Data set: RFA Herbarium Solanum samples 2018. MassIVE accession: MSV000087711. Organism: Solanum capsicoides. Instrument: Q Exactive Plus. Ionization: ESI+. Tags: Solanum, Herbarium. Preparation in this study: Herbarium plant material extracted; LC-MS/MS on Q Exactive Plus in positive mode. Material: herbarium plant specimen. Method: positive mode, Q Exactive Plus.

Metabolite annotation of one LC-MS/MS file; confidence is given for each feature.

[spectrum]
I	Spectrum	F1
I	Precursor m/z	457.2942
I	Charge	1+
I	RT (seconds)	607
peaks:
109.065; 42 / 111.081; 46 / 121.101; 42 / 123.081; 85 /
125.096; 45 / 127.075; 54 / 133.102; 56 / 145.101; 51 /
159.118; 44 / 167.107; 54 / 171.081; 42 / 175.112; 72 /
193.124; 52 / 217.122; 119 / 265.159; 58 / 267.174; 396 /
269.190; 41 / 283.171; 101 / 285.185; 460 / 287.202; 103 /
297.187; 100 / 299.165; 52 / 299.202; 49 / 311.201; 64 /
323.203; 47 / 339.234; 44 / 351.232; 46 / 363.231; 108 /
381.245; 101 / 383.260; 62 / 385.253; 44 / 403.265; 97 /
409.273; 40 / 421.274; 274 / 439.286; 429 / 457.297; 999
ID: Ion formula C28H41O5+; adduct and structure open. Class: Steroids and steroid derivatives. Confidence 0.99.
Peaks: 109.065 C7H9O+; 111.081 C7H11O+; 123.081 C8H11O+; 125.096 C8H13O+; 127.075 C7H11O2+; 133.102 C10H13+; 145.101 C11H13+; 159.118 C12H15+; 167.107 C10H15O2+; 171.081 C12H11O+; 175.112 C12H15O+; 217.122 C14H17O2+; 265.159 C19H21O+; 267.174 C19H23O+; 269.190 C19H25O+; 285.185 C19H25O2+; 311.201 C21H27O2+; 351.232 C24H31O2+; 363.231 C25H31O2+ loss of C3H10O3; 385.253 C28H33O+ loss of H8O4; 409.273 C27H37O3+ loss of CH4O2; 421.274 C28H37O3+ loss of 2 H2O; 457.297 C28H41O5+ precursor

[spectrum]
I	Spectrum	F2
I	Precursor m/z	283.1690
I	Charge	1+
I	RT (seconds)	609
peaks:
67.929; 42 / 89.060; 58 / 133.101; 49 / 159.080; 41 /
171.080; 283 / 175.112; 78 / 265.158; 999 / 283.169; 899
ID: Ion formula C19H23O2+; adduct and structure open. Confidence 1.00.
Peaks: 133.101 C10H13+; 159.080 C11H11O+; 171.080 C12H11O+; 175.112 C12H15O+; 265.158 C19H21O+ loss of H2O; 283.169 C19H23O2+ precursor

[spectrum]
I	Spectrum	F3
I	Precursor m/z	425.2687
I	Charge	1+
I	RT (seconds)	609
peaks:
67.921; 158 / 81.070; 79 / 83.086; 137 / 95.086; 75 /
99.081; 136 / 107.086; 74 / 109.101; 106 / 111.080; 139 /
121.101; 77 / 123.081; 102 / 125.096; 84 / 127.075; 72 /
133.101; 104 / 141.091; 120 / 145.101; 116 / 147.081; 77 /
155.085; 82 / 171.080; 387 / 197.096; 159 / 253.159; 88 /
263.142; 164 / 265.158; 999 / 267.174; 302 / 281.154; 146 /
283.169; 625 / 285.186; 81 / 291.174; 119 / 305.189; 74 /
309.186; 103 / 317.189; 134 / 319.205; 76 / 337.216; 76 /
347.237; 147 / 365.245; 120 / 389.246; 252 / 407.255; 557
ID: Ion formula C27H37O4+; adduct and structure open. Confidence 1.00.
Peaks: 81.070 C6H9+; 83.086 C6H11+; 95.086 C7H11+; 99.081 C6H11O+; 107.086 C8H11+; 109.101 C8H13+; 111.080 C7H11O+; 123.081 C8H11O+; 125.096 C8H13O+; 127.075 C7H11O2+; 133.101 C10H13+; 141.091 C8H13O2+; 145.101 C11H13+; 147.081 C10H11O+; 155.085 C12H11+; 171.080 C12H11O+; 197.096 C14H13O+; 253.159 C18H21O+; 263.142 C19H19O+; 265.158 C19H21O+; 267.174 C19H23O+; 281.154 C19H21O2+; 283.169 C19H23O2+; 285.186 C19H25O2+; 291.174 C21H23O+; 309.186 C21H25O2+; 319.205 C23H27O+; 337.216 C23H29O2+ loss of C4H8O2; 347.237 C25H31O+ loss of C2H6O3

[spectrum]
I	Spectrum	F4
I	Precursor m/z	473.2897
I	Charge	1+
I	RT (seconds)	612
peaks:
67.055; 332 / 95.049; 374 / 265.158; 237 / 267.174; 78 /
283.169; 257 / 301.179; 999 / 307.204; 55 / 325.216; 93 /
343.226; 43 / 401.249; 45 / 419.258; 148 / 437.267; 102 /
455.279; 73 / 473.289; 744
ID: Ion formula C28H41O6+; adduct and structure open. Confidence 1.00.
Peaks: 67.055 C5H7+; 95.049 C6H7O+; 265.158 C19H21O+; 267.174 C19H23O+; 283.169 C19H23O2+; 301.179 C19H25O3+; 325.216 C22H29O2+; 343.226 C22H31O3+; 401.249 C28H33O2+ loss of H8O4; 419.258 C28H35O3+ loss of 3 H2O; 437.267 C28H37O4+ loss of 2 H2O; 455.279 C28H39O5+ loss of H2O; 473.289 C28H41O6+ precursor

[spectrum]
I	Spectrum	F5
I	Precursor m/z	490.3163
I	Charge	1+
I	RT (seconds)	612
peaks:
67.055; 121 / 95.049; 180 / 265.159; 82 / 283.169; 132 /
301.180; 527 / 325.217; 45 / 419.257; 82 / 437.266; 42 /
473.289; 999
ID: C28H44NO6+; most likely C28H40O6 as [M+NH4]+. No structure assigned. Confidence 0.79.
Peaks: 67.055 C5H7+; 95.049 C6H7O+; 265.159 C19H21O+; 283.169 C19H23O2+; 301.180 C19H25O3+; 325.217 C22H29O2+; 419.257 C28H35O3+ loss of H9NO3; 473.289 C28H41O6+ loss of NH3

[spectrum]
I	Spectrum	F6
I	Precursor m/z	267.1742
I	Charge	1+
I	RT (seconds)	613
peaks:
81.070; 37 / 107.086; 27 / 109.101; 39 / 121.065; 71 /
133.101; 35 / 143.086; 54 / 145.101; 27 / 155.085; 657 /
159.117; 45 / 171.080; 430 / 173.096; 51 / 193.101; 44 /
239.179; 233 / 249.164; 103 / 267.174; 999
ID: Ion formula C19H23O+; adduct and structure open. Confidence 1.00.
Peaks: 81.070 C6H9+; 107.086 C8H11+; 109.101 C8H13+; 121.065 C8H9O+; 133.101 C10H13+; 143.086 C11H11+; 145.101 C11H13+; 155.085 C12H11+; 159.117 C12H15+; 171.080 C12H11O+ loss of C7H12; 173.096 C12H13O+ loss of C7H10; 193.101 C15H13+ loss of C4H10O; 239.179 C18H23+ loss of CO; 249.164 C19H21+ loss of H2O; 267.174 C19H23O+ precursor

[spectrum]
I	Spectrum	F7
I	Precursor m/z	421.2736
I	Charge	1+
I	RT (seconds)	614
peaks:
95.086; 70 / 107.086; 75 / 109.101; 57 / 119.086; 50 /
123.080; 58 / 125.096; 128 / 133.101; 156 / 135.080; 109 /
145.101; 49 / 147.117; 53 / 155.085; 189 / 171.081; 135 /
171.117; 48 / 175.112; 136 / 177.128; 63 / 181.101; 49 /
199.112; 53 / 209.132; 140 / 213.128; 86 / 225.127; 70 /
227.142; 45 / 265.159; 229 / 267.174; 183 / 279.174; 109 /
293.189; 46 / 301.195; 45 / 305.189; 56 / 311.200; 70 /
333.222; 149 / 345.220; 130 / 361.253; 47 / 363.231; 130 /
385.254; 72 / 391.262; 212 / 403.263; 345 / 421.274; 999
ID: Ion formula C28H37O3+; adduct and structure open. Confidence 1.00.
Peaks: 95.086 C7H11+; 107.086 C8H11+; 109.101 C8H13+; 119.086 C9H11+; 123.080 C8H11O+; 125.096 C8H13O+; 133.101 C10H13+; 135.080 C9H11O+; 145.101 C11H13+; 147.117 C11H15+; 155.085 C12H11+; 171.081 C12H11O+; 171.117 C13H15+; 175.112 C12H15O+; 177.128 C12H17O+; 181.101 C14H13+; 199.112 C14H15O+; 209.132 C16H17+; 213.128 C15H17O+; 225.127 C16H17O+; 227.142 C16H19O+; 265.159 C19H21O+; 267.174 C19H23O+; 279.174 C20H23O+; 301.195 C23H25+; 311.200 C21H27O2+; 333.222 C24H29O+ loss of C4H8O2; 361.253 C26H33O+ loss of C2H4O2; 363.231 C25H31O2+ loss of C3H6O; 385.254 C28H33O+ loss of 2 H2O; 391.262 C27H35O2+ loss of CH2O; 403.263 C28H35O2+ loss of H2O; 421.274 C28H37O3+ precursor

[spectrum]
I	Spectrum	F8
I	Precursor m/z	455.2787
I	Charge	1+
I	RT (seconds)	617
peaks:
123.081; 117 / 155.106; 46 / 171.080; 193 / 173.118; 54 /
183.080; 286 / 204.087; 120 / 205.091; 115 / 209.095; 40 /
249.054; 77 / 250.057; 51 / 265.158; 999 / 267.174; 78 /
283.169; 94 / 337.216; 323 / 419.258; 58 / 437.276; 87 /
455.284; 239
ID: Ion formula C28H39O5+; adduct and structure open. Confidence 1.00.
Peaks: 123.081 C8H11O+; 155.106 C9H15O2+; 171.080 C12H11O+; 173.118 C9H17O3+; 183.080 C13H11O+; 209.095 C15H13O+; 249.054 C16H9O3+; 265.158 C19H21O+; 267.174 C19H23O+; 283.169 C19H23O2+; 337.216 C23H29O2+; 419.258 C28H35O3+ loss of 2 H2O; 455.284 C28H39O5+ precursor

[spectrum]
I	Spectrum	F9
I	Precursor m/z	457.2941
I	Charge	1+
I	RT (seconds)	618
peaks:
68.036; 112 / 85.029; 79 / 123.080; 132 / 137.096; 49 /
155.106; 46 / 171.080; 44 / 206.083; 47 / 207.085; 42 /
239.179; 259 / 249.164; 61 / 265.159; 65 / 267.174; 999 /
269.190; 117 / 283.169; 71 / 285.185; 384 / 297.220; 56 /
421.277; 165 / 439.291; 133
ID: Ion formula C28H41O5+; adduct and structure open. Confidence 1.00.
Peaks: 85.029 C4H5O2+; 123.080 C8H11O+; 137.096 C9H13O+; 155.106 C9H15O2+; 171.080 C12H11O+; 239.179 C18H23+; 249.164 C19H21+; 265.159 C19H21O+; 267.174 C19H23O+; 269.190 C19H25O+; 283.169 C19H23O2+; 285.185 C19H25O2+

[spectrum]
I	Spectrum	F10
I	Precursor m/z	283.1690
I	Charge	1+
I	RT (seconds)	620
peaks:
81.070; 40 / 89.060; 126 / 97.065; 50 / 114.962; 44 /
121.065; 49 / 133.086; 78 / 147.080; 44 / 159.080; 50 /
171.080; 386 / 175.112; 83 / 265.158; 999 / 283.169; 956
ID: Ion formula C19H23O2+; adduct and structure open. Confidence 1.00.
Peaks: 81.070 C6H9+; 97.065 C6H9O+; 121.065 C8H9O+; 147.080 C10H11O+; 159.080 C11H11O+; 171.080 C12H11O+; 175.112 C12H15O+; 265.158 C19H21O+ loss of H2O; 283.169 C19H23O2+ precursor

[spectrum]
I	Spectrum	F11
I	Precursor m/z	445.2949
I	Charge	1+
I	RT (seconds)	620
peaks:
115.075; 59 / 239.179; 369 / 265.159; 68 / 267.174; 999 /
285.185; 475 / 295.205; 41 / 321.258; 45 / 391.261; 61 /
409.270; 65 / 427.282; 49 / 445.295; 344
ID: Ion formula C27H41O5+; adduct and structure open. Class: Steroids and steroid derivatives. Confidence 0.99.
Peaks: 115.075 C6H11O2+; 239.179 C18H23+; 267.174 C19H23O+; 285.185 C19H25O2+; 321.258 C24H33+; 445.295 C27H41O5+ precursor

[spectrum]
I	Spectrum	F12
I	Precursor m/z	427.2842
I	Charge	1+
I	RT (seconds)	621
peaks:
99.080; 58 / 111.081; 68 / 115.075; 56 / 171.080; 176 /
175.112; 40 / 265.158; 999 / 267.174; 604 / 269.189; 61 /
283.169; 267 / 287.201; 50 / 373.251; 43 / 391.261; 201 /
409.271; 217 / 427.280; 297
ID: Ion formula C27H39O4+; adduct and structure open. Class: Steroids and steroid derivatives. Confidence 1.00.
Peaks: 99.080 C6H11O+; 111.081 C7H11O+; 115.075 C6H11O2+; 171.080 C12H11O+; 175.112 C12H15O+; 265.158 C19H21O+; 267.174 C19H23O+; 269.189 C19H25O+; 283.169 C19H23O2+; 287.201 C19H27O2+; 427.280 C27H39O4+ precursor

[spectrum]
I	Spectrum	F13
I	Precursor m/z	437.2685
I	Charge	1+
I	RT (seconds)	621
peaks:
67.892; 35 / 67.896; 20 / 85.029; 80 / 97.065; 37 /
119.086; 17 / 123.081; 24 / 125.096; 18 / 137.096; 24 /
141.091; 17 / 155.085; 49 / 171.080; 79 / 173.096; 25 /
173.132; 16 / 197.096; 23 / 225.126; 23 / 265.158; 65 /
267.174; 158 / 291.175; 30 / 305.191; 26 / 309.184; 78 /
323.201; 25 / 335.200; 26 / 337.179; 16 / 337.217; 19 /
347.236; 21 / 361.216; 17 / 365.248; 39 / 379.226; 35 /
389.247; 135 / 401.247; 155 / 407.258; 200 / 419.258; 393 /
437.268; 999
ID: Ion formula C28H37O4+; adduct and structure open. Class: Steroids and steroid derivatives. Confidence 1.00.
Peaks: 85.029 C4H5O2+; 97.065 C6H9O+; 119.086 C9H11+; 123.081 C8H11O+; 125.096 C8H13O+; 137.096 C9H13O+; 141.091 C8H13O2+; 155.085 C12H11+; 171.080 C12H11O+; 173.096 C12H13O+; 173.132 C13H17+; 197.096 C14H13O+; 265.158 C19H21O+; 267.174 C19H23O+; 291.175 C21H23O+; 309.184 C21H25O2+; 323.201 C22H27O2+; 335.200 C23H27O2+; 337.179 C22H25O3+; 337.217 C23H29O2+; 361.216 C25H29O2+ loss of C3H8O2; 365.248 C25H33O2+ loss of C3H4O2; 379.226 C25H31O3+ loss of C3H6O; 389.247 C27H33O2+ loss of CH4O2; 401.247 C28H33O2+ loss of 2 H2O; 407.258 C27H35O3+ loss of CH2O; 419.258 C28H35O3+ loss of H2O; 437.268 C28H37O4+ precursor

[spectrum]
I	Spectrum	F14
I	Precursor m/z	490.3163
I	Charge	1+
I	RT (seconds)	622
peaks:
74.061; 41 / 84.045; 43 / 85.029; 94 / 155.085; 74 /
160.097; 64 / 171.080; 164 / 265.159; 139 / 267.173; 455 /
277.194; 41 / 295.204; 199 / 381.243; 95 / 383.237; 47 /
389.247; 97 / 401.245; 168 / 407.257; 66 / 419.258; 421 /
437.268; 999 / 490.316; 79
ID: C28H44NO6+; most likely C28H40O6 as [M+NH4]+. No structure assigned. Confidence 0.97.
Peaks: 85.029 C4H5O2+; 155.085 C12H11+; 160.097 C7H14NO3+; 171.080 C12H11O+; 265.159 C19H21O+; 267.173 C19H23O+; 381.243 C25H33O3+; 389.247 C27H33O2+; 407.257 C27H35O3+ loss of CH9NO3; 419.258 C28H35O3+ loss of H9NO3; 437.268 C28H37O4+ loss of 2 H2O + NH3; 490.316 C28H44NO6+ precursor

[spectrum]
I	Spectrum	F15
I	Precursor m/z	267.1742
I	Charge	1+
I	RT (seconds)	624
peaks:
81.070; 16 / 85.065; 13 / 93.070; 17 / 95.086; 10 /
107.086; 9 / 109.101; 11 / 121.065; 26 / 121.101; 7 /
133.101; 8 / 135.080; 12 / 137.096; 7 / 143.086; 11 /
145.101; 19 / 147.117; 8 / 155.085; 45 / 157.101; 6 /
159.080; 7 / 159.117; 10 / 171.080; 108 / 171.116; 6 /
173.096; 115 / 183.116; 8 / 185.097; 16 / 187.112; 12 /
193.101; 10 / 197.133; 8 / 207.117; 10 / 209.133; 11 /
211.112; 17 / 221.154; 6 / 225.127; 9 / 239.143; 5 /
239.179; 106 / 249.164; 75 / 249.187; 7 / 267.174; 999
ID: Ion formula C19H23O+; adduct and structure open. Confidence 1.00.
Peaks: 81.070 C6H9+; 85.065 C5H9O+; 93.070 C7H9+; 95.086 C7H11+; 107.086 C8H11+; 109.101 C8H13+; 121.065 C8H9O+; 133.101 C10H13+; 135.080 C9H11O+; 137.096 C9H13O+; 143.086 C11H11+; 145.101 C11H13+; 147.117 C11H15+; 155.085 C12H11+; 157.101 C12H13+; 159.080 C11H11O+; 159.117 C12H15+; 171.080 C12H11O+ loss of C7H12; 173.096 C12H13O+ loss of C7H10; 183.116 C14H15+ loss of C5H8O; 185.097 C13H13O+ loss of C6H10; 187.112 C13H15O+ loss of C6H8; 193.101 C15H13+ loss of C4H10O; 197.133 C15H17+ loss of C4H6O; 207.117 C16H15+ loss of C3H8O; 209.133 C16H17+ loss of C3H6O; 211.112 C15H15O+ loss of C4H8; 225.127 C16H17O+ loss of C3H6; 239.143 C17H19O+ loss of C2H4; 239.179 C18H23+ loss of CO; 249.164 C19H21+ loss of H2O; 267.174 C19H23O+ precursor

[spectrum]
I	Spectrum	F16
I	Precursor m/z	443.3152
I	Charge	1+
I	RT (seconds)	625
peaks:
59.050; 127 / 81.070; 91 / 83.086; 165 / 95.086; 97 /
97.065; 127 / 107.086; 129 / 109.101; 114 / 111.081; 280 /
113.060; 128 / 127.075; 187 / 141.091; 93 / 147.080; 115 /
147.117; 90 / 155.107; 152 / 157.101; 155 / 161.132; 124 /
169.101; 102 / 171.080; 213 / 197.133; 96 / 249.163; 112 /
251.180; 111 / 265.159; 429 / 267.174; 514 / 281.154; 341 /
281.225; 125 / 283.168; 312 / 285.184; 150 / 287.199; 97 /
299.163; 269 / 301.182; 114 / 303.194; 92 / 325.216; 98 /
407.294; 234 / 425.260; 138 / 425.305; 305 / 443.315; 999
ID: Ion formula C28H43O4+; adduct and structure open. Class: Steroids and steroid derivatives. Confidence 0.90.
Peaks: 59.050 C3H7O+; 81.070 C6H9+; 83.086 C6H11+; 95.086 C7H11+; 97.065 C6H9O+; 107.086 C8H11+; 109.101 C8H13+; 111.081 C7H11O+; 113.060 C6H9O2+; 127.075 C7H11O2+; 141.091 C8H13O2+; 147.080 C10H11O+; 147.117 C11H15+; 155.107 C9H15O2+; 157.101 C12H13+; 161.132 C12H17+; 169.101 C13H13+; 171.080 C12H11O+; 197.133 C15H17+; 251.180 C19H23+; 267.174 C19H23O+; 283.168 C19H23O2+; 285.184 C19H25O2+; 299.163 C19H23O3+; 325.216 C22H29O2+; 407.294 C28H39O2+ loss of 2 H2O; 425.305 C28H41O3+ loss of H2O; 443.315 C28H43O4+ precursor

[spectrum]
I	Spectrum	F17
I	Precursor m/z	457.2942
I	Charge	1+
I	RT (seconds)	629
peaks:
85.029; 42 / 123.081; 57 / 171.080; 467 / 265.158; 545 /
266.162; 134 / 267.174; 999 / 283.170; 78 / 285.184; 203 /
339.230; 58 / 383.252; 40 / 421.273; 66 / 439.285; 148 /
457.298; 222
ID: Ion formula C28H41O5+; adduct and structure open. Confidence 1.00.
Peaks: 85.029 C4H5O2+; 123.081 C8H11O+; 171.080 C12H11O+; 265.158 C19H21O+; 267.174 C19H23O+; 283.170 C19H23O2+; 285.184 C19H25O2+; 421.273 C28H37O3+ loss of 2 H2O; 439.285 C28H39O4+ loss of H2O; 457.298 C28H41O5+ precursor

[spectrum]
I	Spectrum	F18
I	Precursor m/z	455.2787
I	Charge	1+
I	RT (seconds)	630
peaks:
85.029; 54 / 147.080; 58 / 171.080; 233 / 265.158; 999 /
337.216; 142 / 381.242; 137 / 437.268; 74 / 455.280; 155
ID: Ion formula C28H39O5+; adduct and structure open. Class: Steroids and steroid derivatives. Confidence 1.00.
Peaks: 85.029 C4H5O2+; 147.080 C10H11O+; 171.080 C12H11O+; 265.158 C19H21O+; 337.216 C23H29O2+; 381.242 C25H33O3+ loss of C3H6O2; 437.268 C28H37O4+ loss of H2O; 455.280 C28H39O5+ precursor
